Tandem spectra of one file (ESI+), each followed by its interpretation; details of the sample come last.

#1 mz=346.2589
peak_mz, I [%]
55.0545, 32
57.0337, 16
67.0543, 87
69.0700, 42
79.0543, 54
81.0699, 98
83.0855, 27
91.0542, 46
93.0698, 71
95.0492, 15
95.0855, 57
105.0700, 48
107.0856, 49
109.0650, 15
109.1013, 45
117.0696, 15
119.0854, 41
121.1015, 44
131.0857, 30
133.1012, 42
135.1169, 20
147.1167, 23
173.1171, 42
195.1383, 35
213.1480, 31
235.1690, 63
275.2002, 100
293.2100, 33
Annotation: C18H36NO5+; most likely C18H32O5 as [M+NH4]+. No structure assigned. Class: Fatty Acyls. Observed at 5.4 min.
Annotated peaks: 55.0545: C4H7+; 57.0337: C3H5O+; 67.0543: C5H7+; 69.0700: C5H9+; 79.0543: C6H7+; 81.0699: C6H9+; 83.0855: C6H11+; 91.0542: C7H7+; 93.0698: C7H9+; 95.0492: C6H7O+; 95.0855: C7H11+; 105.0700: C8H9+; 107.0856: C8H11+; 109.0650: C7H9O+; 109.1013: C8H13+; 117.0696: C9H9+; 119.0854: C9H11+; 121.1015: C9H13+; 131.0857: C10H11+; 133.1012: C10H13+; 135.1169: C10H15+; 147.1167: C11H15+; 173.1171: C9H17O3+; 213.1480: C12H21O3+; 235.1690: C15H23O2+; 275.2002: C18H27O2+; 293.2100: C18H29O3+

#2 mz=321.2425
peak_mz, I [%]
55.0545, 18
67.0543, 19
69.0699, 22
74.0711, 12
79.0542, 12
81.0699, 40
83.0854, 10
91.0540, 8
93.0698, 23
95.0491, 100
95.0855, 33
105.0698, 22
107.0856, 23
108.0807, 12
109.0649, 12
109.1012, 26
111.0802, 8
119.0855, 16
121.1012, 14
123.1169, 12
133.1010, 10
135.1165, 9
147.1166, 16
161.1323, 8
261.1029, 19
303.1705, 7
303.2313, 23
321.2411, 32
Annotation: Ion formula C20H33O3+; adduct and structure open. Observed at 5.3 min.
Annotated peaks: 55.0545: C4H7+; 67.0543: C5H7+; 69.0699: C5H9+; 79.0542: C6H7+; 81.0699: C6H9+; 83.0854: C6H11+; 91.0540: C7H7+; 93.0698: C7H9+; 95.0491: C6H7O+; 95.0855: C7H11+; 105.0698: C8H9+; 107.0856: C8H11+; 109.0649: C7H9O+; 109.1012: C8H13+; 111.0802: C7H11O+; 119.0855: C9H11+; 121.1012: C9H13+; 123.1169: C9H15+; 133.1010: C10H13+; 135.1165: C10H15+; 147.1166: C11H15+; 161.1323: C12H17+; 303.2313: C20H31O2+; 321.2411: C20H33O3+ (precursor)

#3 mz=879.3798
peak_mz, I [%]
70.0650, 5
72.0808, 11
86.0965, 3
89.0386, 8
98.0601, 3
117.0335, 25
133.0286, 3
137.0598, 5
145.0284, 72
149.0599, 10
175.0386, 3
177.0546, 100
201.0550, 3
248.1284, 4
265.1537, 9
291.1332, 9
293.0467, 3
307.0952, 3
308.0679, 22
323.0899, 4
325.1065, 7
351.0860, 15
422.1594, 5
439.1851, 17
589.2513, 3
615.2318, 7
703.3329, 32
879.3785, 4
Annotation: C48H55N4O12+; most likely C48H54N4O12 as [M+H]+. No structure assigned. Observed at 5.3 min.
Chance of each structure for C48H54N4O12 [M+H]+: COc1cc(C=CC(=O)NCCCCNC(=O)C=Cc2cc(OC)c3c(c2)C(C(=O)NCCCCNC(=O)C=Cc2ccc(O)c(OC)c2)C(c2ccc(O)c(OC)c2)O3)ccc1O (in silico) 14%; something else 86%
Annotated peaks: 70.0650: C4H8N+; 72.0808: C4H10N+; 89.0386: C7H5+; 117.0335: C8H5O+; 137.0598: C8H9O2+; 145.0284: C9H5O2+; 149.0599: C9H9O2+; 177.0546: C10H9O3+; 265.1537: C14H21N2O3+; 291.1332: C15H19N2O4+; 308.0679: C18H12O5+•; 325.1065: C19H17O5+; 351.0860: C20H15O6+; 422.1594: C24H24NO6+; 439.1851: C24H27N2O6+; 703.3329: C38H47N4O9+; 879.3785: C48H55N4O12+ (precursor)

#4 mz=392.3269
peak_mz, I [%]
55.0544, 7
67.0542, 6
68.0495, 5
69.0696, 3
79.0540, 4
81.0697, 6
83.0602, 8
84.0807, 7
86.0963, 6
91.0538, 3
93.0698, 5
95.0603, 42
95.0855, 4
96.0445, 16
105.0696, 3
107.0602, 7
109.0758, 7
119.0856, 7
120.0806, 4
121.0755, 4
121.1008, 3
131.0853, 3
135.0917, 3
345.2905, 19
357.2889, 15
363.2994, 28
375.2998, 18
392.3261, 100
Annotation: Best ion formula, uncertain: C23H42N3O2+. Observed at 5.3 min.
Annotated peaks: 55.0544: C4H7+; 67.0542: C5H7+; 68.0495: C4H6N+; 69.0696: C5H9+; 79.0540: C6H7+; 81.0697: C6H9+; 83.0602: C4H7N2+; 84.0807: C5H10N+; 86.0963: C5H12N+; 91.0538: C7H7+; 93.0698: C7H9+; 95.0603: C5H7N2+; 95.0855: C7H11+; 96.0445: C5H6NO+; 105.0696: C8H9+; 107.0602: C6H7N2+; 109.0758: C6H9N2+; 119.0856: C9H11+; 120.0806: C8H10N+; 121.0755: C7H9N2+; 121.1008: C9H13+; 131.0853: C10H11+; 135.0917: C8H11N2+; 345.2905: C22H37N2O+; 357.2889: C23H37N2O+; 363.2994: C22H39N2O2+; 375.2998: C23H39N2O2+; 392.3261: C23H42N3O2+ (precursor)

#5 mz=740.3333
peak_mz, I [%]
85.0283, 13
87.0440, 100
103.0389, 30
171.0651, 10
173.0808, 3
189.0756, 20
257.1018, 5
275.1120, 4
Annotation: C32H54NO18+ fits the precursor and fragments; [M+NH4]+ of C32H50O18. Structure not assigned. Observed at 5.4 min.
Annotated peaks: 85.0283: C4H5O2+; 87.0440: C4H7O2+; 103.0389: C4H7O3+; 171.0651: C8H11O4+; 189.0756: C8H13O5+; 257.1018: C12H17O6+; 275.1120: C12H19O7+

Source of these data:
Species: Mus musculus
Mass spectrometer: Q Exactive
Method: Q Exactive
Strain: C57BL/6J
Material: feces
Data set: Hyperglycemic Gut Antibiotic Resilience
Repository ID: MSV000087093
